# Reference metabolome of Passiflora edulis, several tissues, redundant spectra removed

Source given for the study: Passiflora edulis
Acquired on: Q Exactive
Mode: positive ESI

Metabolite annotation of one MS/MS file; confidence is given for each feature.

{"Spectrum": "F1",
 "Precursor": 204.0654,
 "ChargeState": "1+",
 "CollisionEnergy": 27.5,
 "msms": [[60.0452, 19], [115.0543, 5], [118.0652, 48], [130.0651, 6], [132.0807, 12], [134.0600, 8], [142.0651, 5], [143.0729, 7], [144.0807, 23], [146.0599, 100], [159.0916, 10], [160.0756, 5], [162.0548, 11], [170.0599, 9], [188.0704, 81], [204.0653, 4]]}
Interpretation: The ion is C11H10NO3+.
Structure candidates for C11H9NO3 [M+H]+, most likely first: Indole-3-pyrubate, O=C(O)C(=O)Cc1c[nH]c2ccccc12, p=21%; 1H-indol-3-ylmethyl 2-oxoacetate, O=CC(=O)OCc1c[nH]c2ccccc12, p=11%; none of these, p=68%
Assigned peaks: 115.0543 C9H7+ (C2H3NO3 lost); 118.0652 C8H8N+ (C3H2O3 lost); 130.0651 C9H8N+ (C2H2O3 lost); 132.0807 C9H10N+ (C2O3 lost); 134.0600 C8H8NO+ (C3H2O2 lost); 142.0651 C10H8N+ (CH2O3 lost); 146.0599 C9H8NO+ (C2H2O2 lost); 160.0756 C10H10NO+ (CO2 lost); 162.0548 C9H8NO2+ (C2H2O lost); 204.0653 C11H10NO3+ (precursor)

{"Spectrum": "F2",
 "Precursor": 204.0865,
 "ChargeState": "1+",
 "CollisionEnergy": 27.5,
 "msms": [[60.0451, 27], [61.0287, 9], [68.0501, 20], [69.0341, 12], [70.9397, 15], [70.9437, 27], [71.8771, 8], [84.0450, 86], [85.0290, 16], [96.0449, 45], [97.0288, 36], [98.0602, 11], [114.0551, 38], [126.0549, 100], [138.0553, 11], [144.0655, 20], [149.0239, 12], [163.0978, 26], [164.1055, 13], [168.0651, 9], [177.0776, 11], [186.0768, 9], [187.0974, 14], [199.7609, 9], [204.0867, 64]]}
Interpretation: The ion is C8H14NO5+.
Assigned peaks: 60.0451 C2H6NO+; 61.0287 C2H5O2+; 68.0501 C4H6N+; 69.0341 C4H5O+; 84.0450 C4H6NO+; 85.0290 C4H5O2+; 96.0449 C5H6NO+; 97.0288 C5H5O2+; 98.0602 C5H8NO+; 114.0551 C5H8NO2+ (C3H6O3 lost); 126.0549 C6H8NO2+ (C2H6O3 lost); 138.0553 C7H8NO2+ (CH6O3 lost); 144.0655 C6H10NO3+ (C2H4O2 lost); 168.0651 C8H10NO3+ (2 H2O lost); 186.0768 C8H12NO4+ (H2O lost); 204.0867 C8H14NO5+ (precursor)

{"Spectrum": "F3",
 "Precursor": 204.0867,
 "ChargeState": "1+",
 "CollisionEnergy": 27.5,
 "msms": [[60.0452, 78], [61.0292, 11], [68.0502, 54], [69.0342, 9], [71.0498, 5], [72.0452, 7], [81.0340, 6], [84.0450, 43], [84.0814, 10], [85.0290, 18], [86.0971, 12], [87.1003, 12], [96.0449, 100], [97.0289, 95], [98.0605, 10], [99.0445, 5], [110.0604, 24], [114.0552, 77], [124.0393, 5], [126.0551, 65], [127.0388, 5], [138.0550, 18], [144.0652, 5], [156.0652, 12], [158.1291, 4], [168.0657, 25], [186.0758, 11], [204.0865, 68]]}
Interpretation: The ion is C8H14NO5+.
Assigned peaks: 60.0452 C2H6NO+; 61.0292 C2H5O2+; 68.0502 C4H6N+; 69.0342 C4H5O+; 71.0498 C4H7O+; 72.0452 C3H6NO+; 81.0340 C5H5O+; 84.0450 C4H6NO+; 84.0814 C5H10N+; 85.0290 C4H5O2+; 86.0971 C5H12N+; 96.0449 C5H6NO+; 97.0289 C5H5O2+; 98.0605 C5H8NO+; 99.0445 C5H7O2+; 110.0604 C6H8NO+ (C2H6O4 lost); 114.0552 C5H8NO2+ (C3H6O3 lost); 124.0393 C6H6NO2+ (C2H8O3 lost); 126.0551 C6H8NO2+ (C2H6O3 lost); 127.0388 C6H7O3+ (C2H7NO2 lost); 138.0550 C7H8NO2+ (CH6O3 lost); 144.0652 C6H10NO3+ (C2H4O2 lost); 156.0652 C7H10NO3+ (CH4O2 lost); 168.0657 C8H10NO3+ (2 H2O lost); 186.0758 C8H12NO4+ (H2O lost); 204.0865 C8H14NO5+ (precursor)

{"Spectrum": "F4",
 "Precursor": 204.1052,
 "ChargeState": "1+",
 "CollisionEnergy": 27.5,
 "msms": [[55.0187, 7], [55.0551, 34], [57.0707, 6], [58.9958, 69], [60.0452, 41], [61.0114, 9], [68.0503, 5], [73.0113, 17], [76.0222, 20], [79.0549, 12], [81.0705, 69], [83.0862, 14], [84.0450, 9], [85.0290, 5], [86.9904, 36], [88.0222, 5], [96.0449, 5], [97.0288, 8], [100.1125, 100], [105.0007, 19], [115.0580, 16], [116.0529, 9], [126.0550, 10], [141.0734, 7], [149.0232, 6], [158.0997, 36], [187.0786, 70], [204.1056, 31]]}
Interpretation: Likely formula C9H17NO2S ([M+H]+, ion C9H18NO2S+).
Structure candidates for C9H17NO2S [M+H]+, most likely first: 2-pentyl-1,3-thiazolidine-4-carboxylic acid, CCCCCC1NC(C(=O)O)CS1, p=27%; 2-pentan-2-yl-1,3-thiazolidine-4-carboxylic acid, CCCC(C)C1NC(C(=O)O)CS1, p=12%; CC(C)CCC1NC(C(=O)O)CS1 (in silico), p=4%; CCC(C)CC1NC(C(=O)O)CS1 (in silico), p=3%; none of these, p=54%
Assigned peaks: 55.0187 C3H3O+; 55.0551 C4H7+; 57.0707 C4H9+; 58.9958 C2H3S+; 60.0452 C2H6NO+; 61.0114 C2H5S+; 68.0503 C4H6N+; 73.0113 C3H5S+; 76.0222 C2H6NS+; 79.0549 C6H7+; 81.0705 C6H9+; 83.0862 C6H11+; 84.0450 C4H6NO+; 85.0290 C4H5O2+; 86.9904 C3H3OS+; 88.0222 C3H6NS+; 96.0449 C5H6NO+; 97.0288 C5H5O2+; 100.1125 C6H14N+; 105.0007 C3H5O2S+ (C6H13N lost); 115.0580 C6H11S+ (C3H7NO2 lost); 116.0529 C5H10NS+ (C4H8O2 lost); 126.0550 C6H8NO2+ (C3H10S lost); 141.0734 C8H13S+ (CH5NO2 lost); 158.0997 C8H16NS+ (CH2O2 lost); 187.0786 C9H15O2S+ (NH3 lost); 204.1056 C9H18NO2S+ (precursor)

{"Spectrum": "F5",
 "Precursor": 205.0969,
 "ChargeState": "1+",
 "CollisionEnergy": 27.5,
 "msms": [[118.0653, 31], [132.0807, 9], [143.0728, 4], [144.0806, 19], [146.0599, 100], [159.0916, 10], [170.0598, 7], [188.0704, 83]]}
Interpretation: [M+H]+, C11H12N2O2, NC(Cc1c[nH]c2ccccc12)C(=O)O, Tryptophan [level 2].
Assigned peaks: 118.0653 C8H8N+ (C3H5NO2 lost); 132.0807 C9H10N+ (C2H3NO2 lost); 144.0806 C10H10N+ (CH3NO2 lost); 146.0599 C9H8NO+ (C2H5NO lost); 159.0916 C10H11N2+ tryptophan immonium; 170.0598 C11H8NO+ (H2O + NH3 lost); 188.0704 C11H10NO2+ (NH3 lost)

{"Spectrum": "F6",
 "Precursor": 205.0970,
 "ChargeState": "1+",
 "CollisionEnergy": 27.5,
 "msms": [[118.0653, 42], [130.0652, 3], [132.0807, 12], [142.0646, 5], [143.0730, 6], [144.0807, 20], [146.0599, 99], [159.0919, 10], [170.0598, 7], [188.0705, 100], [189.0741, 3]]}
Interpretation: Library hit: Tryptophan; C11H12N2O2; [M+H]+; NC(Cc1c[nH]c2ccccc12)C(=O)O.
Assigned peaks: 118.0653 C8H8N+ (C3H5NO2 lost); 130.0652 C9H8N+ indolylmethyl (quinolinium); 132.0807 C9H10N+ (C2H3NO2 lost); 142.0646 C10H8N+ (CH5NO2 lost); 144.0807 C10H10N+ (CH3NO2 lost); 146.0599 C9H8NO+ (C2H5NO lost); 159.0919 C10H11N2+ tryptophan immonium; 170.0598 C11H8NO+ (H2O + NH3 lost); 188.0705 C11H10NO2+ (NH3 lost)

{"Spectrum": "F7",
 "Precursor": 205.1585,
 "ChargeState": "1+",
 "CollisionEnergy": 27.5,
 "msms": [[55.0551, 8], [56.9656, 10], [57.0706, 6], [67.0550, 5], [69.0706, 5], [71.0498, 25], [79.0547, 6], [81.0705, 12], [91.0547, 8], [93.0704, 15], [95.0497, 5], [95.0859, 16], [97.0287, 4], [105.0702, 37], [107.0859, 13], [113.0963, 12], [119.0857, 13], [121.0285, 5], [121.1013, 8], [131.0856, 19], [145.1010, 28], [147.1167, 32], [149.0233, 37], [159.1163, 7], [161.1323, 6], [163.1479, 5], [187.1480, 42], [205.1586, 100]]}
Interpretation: The ion is C14H21O+.
Assigned peaks: 55.0551 C4H7+; 57.0706 C4H9+; 67.0550 C5H7+; 69.0706 C5H9+; 71.0498 C4H7O+; 79.0547 C6H7+; 81.0705 C6H9+; 91.0547 C7H7+; 93.0704 C7H9+; 95.0497 C6H7O+; 95.0859 C7H11+; 105.0702 C8H9+; 107.0859 C8H11+ (C6H10O lost); 113.0963 C7H13O+ (C7H8 lost); 119.0857 C9H11+ (C5H10O lost); 121.1013 C9H13+ (C5H8O lost); 131.0856 C10H11+ (C4H10O lost); 145.1010 C11H13+ (C3H8O lost); 147.1167 C11H15+ (C3H6O lost); 159.1163 C12H15+ (C2H6O lost); 161.1323 C12H17+ (C2H4O lost); 163.1479 C12H19+ (C2H2O lost); 187.1480 C14H19+ (H2O lost); 205.1586 C14H21O+ (precursor)

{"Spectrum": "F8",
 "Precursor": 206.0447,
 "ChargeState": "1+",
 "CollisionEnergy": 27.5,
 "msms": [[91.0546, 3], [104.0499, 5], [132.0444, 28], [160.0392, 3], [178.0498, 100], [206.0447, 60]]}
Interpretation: Level 2: xanthurenic acid | C10H7NO4 | [M+H]+ | c12nc(C(=O)O)cc(O)c1cccc2O.
Assigned peaks: 104.0499 C7H6N+; 132.0444 C8H6NO+ (C2H2O3 lost); 160.0392 C9H6NO2+ (CH2O2 lost); 178.0498 C9H8NO3+ (CO lost); 206.0447 C10H8NO4+ (precursor)

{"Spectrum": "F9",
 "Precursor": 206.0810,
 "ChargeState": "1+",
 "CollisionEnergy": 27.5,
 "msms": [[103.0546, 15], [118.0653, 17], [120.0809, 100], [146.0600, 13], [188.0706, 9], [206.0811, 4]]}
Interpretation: The ion is C11H12NO3+.
Structure candidates for C11H11NO3 [M+H]+, most likely first: 3-(2,3-dihydroindol-1-yl)-3-oxopropanoic acid, O=C(O)CC(=O)N1CCc2ccccc21, p=12%; O=C(O)CC(=O)NC=Cc1ccccc1 (in silico), p=3%; none of these, p=85%
Assigned peaks: 103.0546 C8H7+; 118.0653 C8H8N+ (C3H4O3 lost); 120.0809 C8H10N+ (C3H2O3 lost); 146.0600 C9H8NO+ (C2H4O2 lost); 188.0706 C11H10NO2+ (H2O lost); 206.0811 C11H12NO3+ (precursor)

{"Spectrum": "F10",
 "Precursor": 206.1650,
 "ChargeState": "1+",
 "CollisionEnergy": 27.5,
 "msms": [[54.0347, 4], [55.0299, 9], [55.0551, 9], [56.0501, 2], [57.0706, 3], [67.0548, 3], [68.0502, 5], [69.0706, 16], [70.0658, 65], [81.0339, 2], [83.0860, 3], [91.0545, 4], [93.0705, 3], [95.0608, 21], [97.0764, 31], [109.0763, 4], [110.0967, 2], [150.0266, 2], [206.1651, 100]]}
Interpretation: The ion is C12H20N3+.
Assigned peaks: 54.0347 C3H4N+; 55.0299 C2H3N2+; 55.0551 C4H7+; 57.0706 C4H9+; 67.0548 C5H7+; 68.0502 C4H6N+; 69.0706 C5H9+; 70.0658 C4H8N+; 83.0860 C6H11+; 91.0545 C7H7+; 93.0705 C7H9+; 95.0608 C5H7N2+; 97.0764 C5H9N2+; 109.0763 C6H9N2+ (C6H11N lost); 206.1651 C12H20N3+ (precursor)

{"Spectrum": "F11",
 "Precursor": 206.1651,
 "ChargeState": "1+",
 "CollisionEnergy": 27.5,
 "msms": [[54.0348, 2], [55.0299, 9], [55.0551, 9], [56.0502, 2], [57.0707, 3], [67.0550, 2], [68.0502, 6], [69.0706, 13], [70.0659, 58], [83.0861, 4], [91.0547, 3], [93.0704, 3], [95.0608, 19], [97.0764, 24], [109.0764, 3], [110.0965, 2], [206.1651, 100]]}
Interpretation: The ion is C12H20N3+.
Assigned peaks: 54.0348 C3H4N+; 55.0299 C2H3N2+; 55.0551 C4H7+; 57.0707 C4H9+; 67.0550 C5H7+; 68.0502 C4H6N+; 69.0706 C5H9+; 70.0659 C4H8N+; 83.0861 C6H11+; 91.0547 C7H7+; 93.0704 C7H9+; 95.0608 C5H7N2+; 97.0764 C5H9N2+; 109.0764 C6H9N2+ (C6H11N lost); 206.1651 C12H20N3+ (precursor)

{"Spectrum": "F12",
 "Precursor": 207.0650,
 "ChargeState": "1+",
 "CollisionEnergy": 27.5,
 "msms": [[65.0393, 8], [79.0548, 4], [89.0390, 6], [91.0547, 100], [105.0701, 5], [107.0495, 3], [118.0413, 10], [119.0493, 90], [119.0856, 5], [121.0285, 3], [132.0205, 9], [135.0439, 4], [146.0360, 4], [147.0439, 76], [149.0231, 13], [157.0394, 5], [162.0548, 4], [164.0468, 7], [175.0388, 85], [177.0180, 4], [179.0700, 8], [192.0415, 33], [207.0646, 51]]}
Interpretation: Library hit: Sinapic acid; C11H12O5; [M+H-H2O]+; COc1cc(C=CC(=O)O)cc(OC)c1O.
Assigned peaks: 65.0393 C5H5+; 79.0548 C6H7+; 89.0390 C7H5+; 91.0547 C7H7+ benzyl/tropylium; 107.0495 C7H7O+; 119.0493 C8H7O+ (C3H4O3 lost); 121.0285 C7H5O2+ (C4H6O2 lost); 135.0439 C8H7O2+ (C3H4O2 lost); 147.0439 C9H7O2+ coumaroyl acylium; 149.0231 C8H5O3+ (C3H6O lost); 175.0388 C10H7O3+ (CH4O lost); 177.0180 C9H5O4+ (C2H6 lost); 179.0700 C10H11O3+ (CO lost); 192.0415 C10H8O4+•; 207.0646 C11H11O4+ (precursor)

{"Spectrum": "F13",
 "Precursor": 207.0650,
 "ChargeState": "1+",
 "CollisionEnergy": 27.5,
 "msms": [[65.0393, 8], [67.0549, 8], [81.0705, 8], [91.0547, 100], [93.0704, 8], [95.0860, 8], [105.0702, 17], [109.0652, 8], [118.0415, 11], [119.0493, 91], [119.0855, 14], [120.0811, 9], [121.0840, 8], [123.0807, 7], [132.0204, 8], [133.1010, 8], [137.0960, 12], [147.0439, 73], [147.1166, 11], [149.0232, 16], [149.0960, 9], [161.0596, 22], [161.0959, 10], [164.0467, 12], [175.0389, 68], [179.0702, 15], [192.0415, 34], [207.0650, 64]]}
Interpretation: The ion is C11H11O4+. Class: Cinnamic acids and derivatives.
Assigned peaks: 65.0393 C5H5+; 67.0549 C5H7+; 91.0547 C7H7+; 93.0704 C7H9+; 105.0702 C8H9+; 109.0652 C7H9O+ (C4H2O3 lost); 118.0415 C8H6O+•; 119.0493 C8H7O+ (C3H4O3 lost); 119.0855 C9H11+ (C2O4 lost); 123.0807 C8H11O+ (C3O3 lost); 147.0439 C9H7O2+ (C2H4O2 lost); 149.0232 C8H5O3+ (C3H6O lost); 161.0596 C10H9O2+ (CH2O2 lost); 164.0467 C9H8O3+•; 175.0389 C10H7O3+ (CH4O lost); 179.0702 C10H11O3+ (CO lost); 192.0415 C10H8O4+•; 207.0650 C11H11O4+ (precursor)

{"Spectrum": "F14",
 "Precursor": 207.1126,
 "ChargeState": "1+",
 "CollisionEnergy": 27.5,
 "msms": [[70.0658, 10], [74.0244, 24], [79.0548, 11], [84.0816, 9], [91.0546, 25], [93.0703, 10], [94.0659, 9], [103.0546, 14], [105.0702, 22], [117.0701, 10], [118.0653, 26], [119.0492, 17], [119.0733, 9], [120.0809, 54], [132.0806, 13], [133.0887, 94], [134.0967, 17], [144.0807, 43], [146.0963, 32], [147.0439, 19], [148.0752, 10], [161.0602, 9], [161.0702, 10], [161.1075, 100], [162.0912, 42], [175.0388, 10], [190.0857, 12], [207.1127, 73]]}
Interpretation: Likely formula C11H14N2O2 ([M+H]+, ion C11H15N2O2+).
Structure candidates for C11H14N2O2 [M+H]+, most likely first: 3-(3a,7a-dihydro-1H-indol-3-yl)-2-aminopropanoic acid, NC(CC1=CNC2C=CC=CC12)C(=O)O, p=41%; none of these, p=59%
Assigned peaks: 70.0658 C4H8N+; 74.0244 C2H4NO2+; 79.0548 C6H7+; 84.0816 C5H10N+; 91.0546 C7H7+; 93.0703 C7H9+; 94.0659 C6H8N+; 103.0546 C8H7+; 105.0702 C8H9+; 117.0701 C9H9+ (C2H6N2O2 lost); 118.0653 C8H8N+ (C3H7NO2 lost); 119.0492 C8H7O+ (C3H8N2O lost); 120.0809 C8H10N+ (C3H5NO2 lost); 132.0806 C9H10N+ (C2H5NO2 lost); 134.0967 C9H12N+ (C2H3NO2 lost); 144.0807 C10H10N+ (CH5NO2 lost); 146.0963 C10H12N+ (CH3NO2 lost); 147.0439 C9H7O2+ (C2H8N2 lost); 148.0752 C9H10NO+ (C2H5NO lost); 161.0602 C10H9O2+ (CH6N2 lost); 161.1075 C10H13N2+ (CH2O2 lost); 162.0912 C10H12NO+ (CH3NO lost); 190.0857 C11H12NO2+ (NH3 lost); 207.1127 C11H15N2O2+ (precursor)

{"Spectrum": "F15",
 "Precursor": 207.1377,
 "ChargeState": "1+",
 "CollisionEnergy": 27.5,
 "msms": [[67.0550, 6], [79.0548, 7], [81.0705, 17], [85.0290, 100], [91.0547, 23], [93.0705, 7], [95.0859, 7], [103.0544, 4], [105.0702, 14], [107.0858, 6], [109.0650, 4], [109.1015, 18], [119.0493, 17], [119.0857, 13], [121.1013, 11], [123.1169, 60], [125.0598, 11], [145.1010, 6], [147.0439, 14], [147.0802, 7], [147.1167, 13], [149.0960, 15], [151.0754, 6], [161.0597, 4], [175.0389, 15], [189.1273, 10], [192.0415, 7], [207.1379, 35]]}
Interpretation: The ion is C13H19O2+.
Assigned peaks: 67.0550 C5H7+; 79.0548 C6H7+; 81.0705 C6H9+; 85.0290 C4H5O2+; 91.0547 C7H7+; 93.0705 C7H9+; 95.0859 C7H11+; 103.0544 C8H7+; 105.0702 C8H9+; 107.0858 C8H11+; 109.0650 C7H9O+ (C6H10O lost); 109.1015 C8H13+ (C5H6O2 lost); 119.0493 C8H7O+ (C5H12O lost); 119.0857 C9H11+ (C4H8O2 lost); 121.1013 C9H13+ (C4H6O2 lost); 123.1169 C9H15+ (C4H4O2 lost); 125.0598 C7H9O2+ (C6H10 lost); 145.1010 C11H13+ (C2H6O2 lost); 147.0802 C10H11O+ (C3H8O lost); 147.1167 C11H15+ (C2H4O2 lost); 149.0960 C10H13O+ (C3H6O lost); 151.0754 C9H11O2+ (C4H8 lost); 189.1273 C13H17O+ (H2O lost); 207.1379 C13H19O2+ (precursor)

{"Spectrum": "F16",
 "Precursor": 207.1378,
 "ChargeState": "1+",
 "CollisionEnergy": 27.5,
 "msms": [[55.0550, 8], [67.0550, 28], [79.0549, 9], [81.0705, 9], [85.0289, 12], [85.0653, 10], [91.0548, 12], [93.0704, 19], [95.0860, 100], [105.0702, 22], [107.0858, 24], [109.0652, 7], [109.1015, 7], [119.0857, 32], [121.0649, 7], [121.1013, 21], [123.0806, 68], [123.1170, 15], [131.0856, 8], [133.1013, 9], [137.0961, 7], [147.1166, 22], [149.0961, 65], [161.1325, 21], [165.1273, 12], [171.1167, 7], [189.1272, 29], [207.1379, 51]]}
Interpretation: The ion is C13H19O2+.
Structure candidates for C13H18O2 [M+H]+, most likely first: 4-Oxo-b-ionone, CC(=O)C=CC1=C(C)C(=O)CCC1(C)C, p=8%; 3,5,5-trimethyl-4-[(E)-3-oxobut-1-enyl]cyclohex-2-en-1-one, CC(=O)C=CC1C(C)=CC(=O)CC1(C)C, p=5%; none of these, p=87%
Assigned peaks: 55.0550 C4H7+; 67.0550 C5H7+; 79.0549 C6H7+; 81.0705 C6H9+; 85.0289 C4H5O2+; 85.0653 C5H9O+; 91.0548 C7H7+; 93.0704 C7H9+; 95.0860 C7H11+; 105.0702 C8H9+; 107.0858 C8H11+; 109.0652 C7H9O+ (C6H10O lost); 109.1015 C8H13+ (C5H6O2 lost); 119.0857 C9H11+ (C4H8O2 lost); 121.0649 C8H9O+ (C5H10O lost); 121.1013 C9H13+ (C4H6O2 lost); 123.0806 C8H11O+ (C5H8O lost); 123.1170 C9H15+ (C4H4O2 lost); 131.0856 C10H11+ (C3H8O2 lost); 133.1013 C10H13+ (C3H6O2 lost); 137.0961 C9H13O+ (C4H6O lost); 147.1166 C11H15+ (C2H4O2 lost); 149.0961 C10H13O+ (C3H6O lost); 161.1325 C12H17+ (CH2O2 lost); 165.1273 C11H17O+ (C2H2O lost); 171.1167 C13H15+ (2 H2O lost); 189.1272 C13H17O+ (H2O lost); 207.1379 C13H19O2+ (precursor)

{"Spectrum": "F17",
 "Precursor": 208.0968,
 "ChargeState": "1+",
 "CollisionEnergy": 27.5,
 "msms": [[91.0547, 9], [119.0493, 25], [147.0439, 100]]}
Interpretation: The ion is C11H14NO3+. Class: Cinnamic acids and derivatives.
Assigned peaks: 91.0547 C7H7+; 119.0493 C8H7O+ (C3H7NO2 lost); 147.0439 C9H7O2+ (C2H7NO lost)

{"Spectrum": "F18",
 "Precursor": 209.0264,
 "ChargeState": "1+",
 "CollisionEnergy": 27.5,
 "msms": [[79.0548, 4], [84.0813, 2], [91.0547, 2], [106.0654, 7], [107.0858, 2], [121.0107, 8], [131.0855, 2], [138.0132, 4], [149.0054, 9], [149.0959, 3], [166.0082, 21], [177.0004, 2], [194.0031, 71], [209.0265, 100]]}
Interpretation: Tentative composition C10H9O3S+.
Assigned peaks: 79.0548 C6H7+; 121.0107 C7H5S+ (C3H4O3 lost); 149.0054 C8H5OS+ (C2H4O2 lost); 166.0082 C8H6O2S+•; 194.0031 C9H6O3S+•; 209.0265 C10H9O3S+ (precursor)

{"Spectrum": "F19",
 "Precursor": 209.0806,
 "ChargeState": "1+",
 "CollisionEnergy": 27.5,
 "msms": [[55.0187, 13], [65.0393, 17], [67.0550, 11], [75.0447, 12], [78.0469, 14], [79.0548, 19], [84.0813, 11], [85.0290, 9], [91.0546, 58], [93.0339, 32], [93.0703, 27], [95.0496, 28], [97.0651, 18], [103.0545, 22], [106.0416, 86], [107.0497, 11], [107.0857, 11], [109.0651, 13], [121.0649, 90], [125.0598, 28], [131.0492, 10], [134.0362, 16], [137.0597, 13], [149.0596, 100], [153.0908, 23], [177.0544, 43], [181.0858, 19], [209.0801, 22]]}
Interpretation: Precursor ion composition C11H13O4+; no structure assigned.
Assigned peaks: 55.0187 C3H3O+; 65.0393 C5H5+; 67.0550 C5H7+; 75.0447 C3H7O2+; 78.0469 C6H6+•; 79.0548 C6H7+; 85.0290 C4H5O2+; 91.0546 C7H7+; 93.0339 C6H5O+; 93.0703 C7H9+; 95.0496 C6H7O+; 97.0651 C6H9O+; 103.0545 C8H7+; 106.0416 C7H6O+•; 107.0497 C7H7O+; 107.0857 C8H11+; 109.0651 C7H9O+; 121.0649 C8H9O+ (C3H4O3 lost); 125.0598 C7H9O2+ (C4H4O2 lost); 131.0492 C9H7O+ (C2H6O3 lost); 134.0362 C8H6O2+•; 137.0597 C8H9O2+ (C3H4O2 lost); 149.0596 C9H9O2+ (C2H4O2 lost); 153.0908 C9H13O2+ (C2O2 lost); 177.0544 C10H9O3+ (CH4O lost); 181.0858 C10H13O3+ (CO lost); 209.0801 C11H13O4+ (precursor)

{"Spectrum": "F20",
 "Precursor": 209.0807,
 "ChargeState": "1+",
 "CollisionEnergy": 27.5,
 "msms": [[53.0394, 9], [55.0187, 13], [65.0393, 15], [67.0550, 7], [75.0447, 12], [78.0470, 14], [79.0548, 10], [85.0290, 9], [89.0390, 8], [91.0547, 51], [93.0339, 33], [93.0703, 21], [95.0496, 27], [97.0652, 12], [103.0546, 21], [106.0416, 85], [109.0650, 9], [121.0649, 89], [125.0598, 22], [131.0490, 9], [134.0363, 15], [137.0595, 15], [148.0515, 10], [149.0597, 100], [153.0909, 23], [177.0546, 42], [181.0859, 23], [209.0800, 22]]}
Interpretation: The ion is C11H13O4+.
Assigned peaks: 53.0394 C4H5+; 55.0187 C3H3O+; 65.0393 C5H5+; 67.0550 C5H7+; 75.0447 C3H7O2+; 78.0470 C6H6+•; 79.0548 C6H7+; 85.0290 C4H5O2+; 89.0390 C7H5+; 91.0547 C7H7+; 93.0339 C6H5O+; 93.0703 C7H9+; 95.0496 C6H7O+; 97.0652 C6H9O+; 103.0546 C8H7+; 106.0416 C7H6O+•; 109.0650 C7H9O+; 121.0649 C8H9O+ (C3H4O3 lost); 125.0598 C7H9O2+ (C4H4O2 lost); 131.0490 C9H7O+ (C2H6O3 lost); 134.0363 C8H6O2+•; 137.0595 C8H9O2+ (C3H4O2 lost); 148.0515 C9H8O2+•; 149.0597 C9H9O2+ (C2H4O2 lost); 153.0909 C9H13O2+ (C2O2 lost); 177.0546 C10H9O3+ (CH4O lost); 181.0859 C10H13O3+ (CO lost); 209.0800 C11H13O4+ (precursor)
